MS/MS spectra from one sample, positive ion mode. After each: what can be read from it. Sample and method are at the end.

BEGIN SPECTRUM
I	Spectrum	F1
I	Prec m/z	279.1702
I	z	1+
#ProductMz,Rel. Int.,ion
86.0967,199,C5H12N+
91.0556,51,
98.9754,329,
103.0540,135,C8H7+
120.0803,999,C8H10N+
121.0830,56,
122.0710,49,
176.9899,116,
231.1136,72,C13H15N2O2+ (C2H8O lost)
END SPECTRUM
Likely formula C15H22N2O3 ([M+H]+, ion C15H23N2O3+). Class: Carboxylic acids and derivatives. RT 3.1 min.

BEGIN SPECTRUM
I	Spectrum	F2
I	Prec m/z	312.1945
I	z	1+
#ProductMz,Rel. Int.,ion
156.0801,40,C11H10N+
158.0598,448,C10H8NO+
159.0664,162,C10H9NO+•
172.0751,109,C11H10NO+
184.0746,532,C12H10NO+
185.0798,103,
186.0539,999,C11H8NO2+
187.0581,102,
198.0908,41,C13H12NO+
200.0693,62,C12H10NO2+
201.0772,89,
312.1948,512,C20H26NO2+ (precursor)
END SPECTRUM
Formula only (level 4): C20H25NO2, [M+H]+. RT 6.3 min.

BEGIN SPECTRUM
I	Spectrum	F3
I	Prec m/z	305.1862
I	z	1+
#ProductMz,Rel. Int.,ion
98.9768,68,
102.0542,188,C4H8NO2+
107.0476,59,C7H7O+
108.0452,61,C6H6NO+
112.1120,477,C7H14N+
120.0818,510,
129.1017,58,C6H13N2O+
130.0532,61,
130.1278,81,
146.0957,178,C10H12N+
147.1235,78,
155.0646,64,
158.1172,999,C8H16NO2+
159.1177,59,
160.9906,139,
172.0747,61,C11H10NO+
201.0793,59,
208.9846,111,
229.0828,59,
232.8862,67,
249.1012,93,
268.1674,116,
END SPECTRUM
Ion formula C17H25N2O3+; adduct and structure open. Class: Carboxylic acids and derivatives. RT 3.9 min.
Possible structures for C17H24N2O3 [M+H]+ (probability): 0.07 CC(C)CC(NC(C)C(=O)N1CCc2ccccc21)C(=O)O (in silico); 0.07 Ethylaminobenzylmethylcarbonyl group, CCCCC(C(=O)O)N1CCNC(Cc2ccccc2)C1=O; 0.86 something else

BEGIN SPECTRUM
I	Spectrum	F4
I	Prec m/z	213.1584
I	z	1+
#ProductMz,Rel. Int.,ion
70.0637,62,C4H8N+
72.0445,101,C3H6NO+
72.0819,176,
73.0829,61,
84.0810,143,C5H10N+
86.0976,412,
100.0747,122,C5H10NO+
112.9550,89,
114.0384,96,
114.0908,236,C6H12NO+ (C5H9NO lost)
114.9489,77,
131.9312,156,
132.9576,256,
140.1431,999,C9H18N+ (C2H3NO2 lost)
141.1514,68,
142.9529,259,
168.0325,58,
168.1375,166,C10H18NO+ (CH3NO lost)
169.0757,73,
173.9585,68,
185.1621,77,
213.1601,66,C11H21N2O2+ (precursor)
END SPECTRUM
Ion formula C11H21N2O2+; adduct and structure open. RT 3.1 min.

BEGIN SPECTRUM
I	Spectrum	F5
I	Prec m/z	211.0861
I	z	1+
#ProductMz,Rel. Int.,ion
81.0545,57,
86.0965,139,
98.0363,56,
98.0987,76,
101.9865,44,
110.0310,70,
112.0751,46,
112.1150,57,
116.9758,43,
129.9885,82,
134.9787,46,
140.1452,148,
140.9574,108,
151.0467,83,
168.0680,548,C11H8N2+•
168.1370,101,
182.0829,136,C12H10N2+•
183.0919,269,C12H11N2+ (CO lost)
183.1473,98,
194.0712,45,
196.0627,395,C12H8N2O+•
211.0859,999,C13H11N2O+ (precursor)
END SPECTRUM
Likely formula C13H10N2O ([M+H]+, ion C13H11N2O+). RT 2.9 min.
Possible structures (probability): 0.36 Pyocyanin, C[n+]1c2ccccc2nc2c([O-])cccc21 as [M+H]+; 0.08 C[n+]1c2ccccc2nc2cc(O)ccc21 as [M]+; 0.56 something else

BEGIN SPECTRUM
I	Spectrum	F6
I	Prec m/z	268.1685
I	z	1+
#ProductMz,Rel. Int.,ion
159.0672,999,C10H9NO+•
160.0724,108,
172.0752,134,C11H10NO+ (C7H12 lost)
184.0746,100,C12H10NO+ (C6H12 lost)
198.0906,208,C13H12NO+ (C5H10 lost)
199.0978,170,C13H13NO+•
268.1687,443,C18H22NO+ (precursor)
END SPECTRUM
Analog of 2-(hept-2-en-1-yl)quinolin-4(1H)-one (CCCCC=CCc1cc(=O)c2ccccc2[nH]1); mass difference +26.0157, +C2H2. Ion C18H22NO+, neutral C18H21NO. Reads as C2H2 more (two carbons and a double bond). The link is tentative. RT 5.2 min.

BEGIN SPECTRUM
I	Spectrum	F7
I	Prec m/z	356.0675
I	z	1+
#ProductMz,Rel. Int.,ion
179.0592,219,C12H7N2+
180.0600,50,
181.0769,89,
207.0547,999,
208.0593,146,
219.0212,619,C10H7N2O2S+
220.0237,54,
225.0686,45,C10H13N2O2S+
237.0318,313,C10H5F2N3O2+•
238.0377,43,
239.0422,48,
244.0393,232,C11H9F3NS+
245.0447,50,
253.0447,238,
255.0425,62,C13H10F3S+
256.9620,158,
263.0121,156,C14H6F3S+ (CH7N3O2 lost)
END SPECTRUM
C15H13F3N3O2S+ fits the precursor and fragments; [M+H]+ of C15H12F3N3O2S. Structure not assigned. RT 4.4 min.

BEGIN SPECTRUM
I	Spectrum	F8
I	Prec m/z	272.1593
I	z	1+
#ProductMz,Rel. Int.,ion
70.0660,722,C4H8N+
84.0446,999,C4H6NO+
84.0813,912,C5H10N+
85.0468,51,
86.0966,266,C5H12N+
96.0434,87,C5H6NO+
102.0552,113,C4H8NO2+
110.0705,49,C5H8N3+
113.0708,85,C5H9N2O+
115.0883,47,
127.0861,391,C6H11N2O+
129.1015,993,C6H13N2O+
130.0848,51,C6H12NO2+
130.1057,60,
141.0650,211,C6H9N2O2+
155.0807,196,C7H11N2O2+
169.0595,80,C7H9N2O3+
179.1270,90,C8H19O4+ (C4H3N3 lost)
226.1535,334,C11H20N3O2+ (CH2O2 lost)
243.1699,84,
244.1702,50,
260.1959,132,
END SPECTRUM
Ion formula probably C12H22N3O4+. RT 2.0 min.

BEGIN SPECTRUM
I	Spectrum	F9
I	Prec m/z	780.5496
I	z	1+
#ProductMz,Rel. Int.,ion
86.0966,104,C5H12N+
146.9814,798,C2H5NaO4P+
184.0726,999,
575.5038,115,
576.5062,64,
577.5202,63,
597.4843,365,
598.4889,171,
599.4982,127,
721.4774,429,C39H71NaO8P+ (C3H9N lost)
722.4815,185,
723.4893,163,C39H73NaO8P+ (C3H7N lost)
724.4928,52,
780.5509,735,C42H80NNaO8P+ (precursor)
END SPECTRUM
Ion formula C42H80NNaO8P+; adduct and structure open. RT 8.8 min.

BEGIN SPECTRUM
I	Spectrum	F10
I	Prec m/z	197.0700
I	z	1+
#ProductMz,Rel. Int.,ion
70.0678,73,
72.0798,72,
124.1134,99,
126.9674,79,
134.9586,54,
137.0518,61,
144.9547,75,
152.0505,156,
154.0354,61,
168.0669,91,C11H8N2+•
169.0747,699,C11H9N2+ (CO lost)
170.0807,102,
197.0706,999,C12H9N2O+ (precursor)
END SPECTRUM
Ion formula C12H9N2O+; adduct and structure open. RT 7.5 min.
Possible structures for C12H8N2O [M+H]+ (probability): 0.14 2-Hydroxyphenanzine, Oc1ccc2nc3ccccc3nc2c1; 0.86 something else

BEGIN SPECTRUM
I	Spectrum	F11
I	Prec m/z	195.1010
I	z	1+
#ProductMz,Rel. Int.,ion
72.9355,107,
77.0392,350,C6H5+
93.0347,134,
95.0493,859,C6H7O+
107.0511,131,
108.0794,61,
114.9472,61,
116.0480,62,
121.0286,999,C7H5O2+ (C4H10O lost)
122.0309,255,
135.0428,280,C8H7O2+ (C3H8O lost)
139.0403,283,
139.9213,71,
142.9564,63,
142.9823,109,
149.0611,600,
152.0546,90,
155.9747,131,
167.0687,609,C9H11O3+ (C2H4 lost)
168.0682,150,
169.0759,367,
179.0602,226,
END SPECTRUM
Likely formula C11H14O3 ([M+H]+, ion C11H15O3+). RT 5.8 min.
Possible structures for C11H14O3 [M+H]+ (probability): 0.10 Butyl paraben, CCCCOC(=O)c1ccc(O)cc1; 0.07 butyl 6-oxocyclohexa-1,3-diene-1-carboxylate, CCCCOC(=O)C1=CC=CCC1=O; 0.06 Ethyl 4-ethoxybenzoate, CCOC(=O)c1ccc(OCC)cc1; 0.05 Isobutyl 4-hydroxybenzoate, CC(C)COC(=O)c1ccc(O)cc1; 0.72 something else

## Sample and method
Source: Pseudomonas aeruginosa
Acquired on: impact
Time: 72 h
Strain: PAO1
Medium: Cordwell artificial sputum medium
Setting: static 24-well plate, 37 C
Porcine gastric mucin % w/v: 1
Study: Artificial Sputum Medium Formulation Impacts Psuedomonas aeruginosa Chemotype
Keywords: artificial sputum medium, ASM, Biofilm
